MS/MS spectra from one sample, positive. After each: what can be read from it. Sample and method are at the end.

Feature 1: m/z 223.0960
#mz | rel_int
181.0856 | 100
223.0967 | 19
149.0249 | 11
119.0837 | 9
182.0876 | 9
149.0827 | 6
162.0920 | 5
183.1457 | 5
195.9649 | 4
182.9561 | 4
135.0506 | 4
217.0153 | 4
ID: Ion formula C12H15O4+; adduct and structure open. Eluted at 4.5 min.
Fragment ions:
  223.0967: precursor
  181.0856: C10H13O3+

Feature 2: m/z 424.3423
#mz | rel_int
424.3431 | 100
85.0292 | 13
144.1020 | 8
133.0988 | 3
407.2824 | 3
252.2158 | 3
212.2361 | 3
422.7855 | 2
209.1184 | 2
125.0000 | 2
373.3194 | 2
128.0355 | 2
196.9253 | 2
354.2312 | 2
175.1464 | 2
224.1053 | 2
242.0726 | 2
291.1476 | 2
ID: Unassigned. Eluted at 7.4 min.

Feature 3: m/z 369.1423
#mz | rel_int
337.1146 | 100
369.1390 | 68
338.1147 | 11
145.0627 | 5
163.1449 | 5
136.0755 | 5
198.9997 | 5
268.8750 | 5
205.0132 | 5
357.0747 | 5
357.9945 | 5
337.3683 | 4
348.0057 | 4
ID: C18H22N2NaO5+; most likely C18H22N2O5 as [M+Na]+. No structure assigned. This ion alone may not settle the call. Eluted at 4.2 min.
Fragment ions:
  369.1390: precursor
  337.1146: C17H18N2NaO4+
  145.0627: C8H10NaO+
  136.0755: C8H10NO+

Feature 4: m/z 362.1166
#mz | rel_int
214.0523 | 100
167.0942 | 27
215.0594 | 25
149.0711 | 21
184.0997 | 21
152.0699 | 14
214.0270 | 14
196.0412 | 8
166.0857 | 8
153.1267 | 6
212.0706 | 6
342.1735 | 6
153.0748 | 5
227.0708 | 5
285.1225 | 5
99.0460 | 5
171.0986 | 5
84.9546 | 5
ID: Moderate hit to 5-hydroxyomeprazole, COc1ccc2[nH]c(S(=O)Cc3ncc(CO)c(OC)c3C)nc2c1; C17H19N3O4S as [M+H]+. The formula is firmer than the structure. Class: Organoheterocyclic compounds > Benzimidazoles. Eluted at 2.5 min.
Fragment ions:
  214.0523: C9H12NO3S+
  196.0412: C9H10NO2S+
  184.0997: C12H12N2+•
  167.0942: C9H13NO2+•
  166.0857: C9H12NO2+
  152.0699: C8H10NO2+
  149.0711: C8H9N2O+

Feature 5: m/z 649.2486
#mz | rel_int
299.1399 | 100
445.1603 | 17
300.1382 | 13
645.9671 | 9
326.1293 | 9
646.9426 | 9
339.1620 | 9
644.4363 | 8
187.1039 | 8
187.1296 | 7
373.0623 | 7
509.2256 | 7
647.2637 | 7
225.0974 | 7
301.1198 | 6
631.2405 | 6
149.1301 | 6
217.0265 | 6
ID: C35H31F2N8O3+ fits the precursor and fragments; [M+H]+ of C35H30F2N8O3. Structure not assigned. Eluted at 4.7 min.
Fragment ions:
  445.1603: C28H23F2O3+
  339.1620: C16H21F2N4O2+
  300.1382: C18H19FNO2+
  299.1399: C15H16FN6+
  225.0974: C9H13N4O3+
  187.1296: C6H15N6O+

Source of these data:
Organism: Homo sapiens
Mass spectrometer: maXis 4G
Preparation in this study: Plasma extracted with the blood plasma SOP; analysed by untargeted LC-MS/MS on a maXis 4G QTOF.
Material: blood plasma
Clinical group: liver cirrhosis
Study: Nobel twin study blood plasma
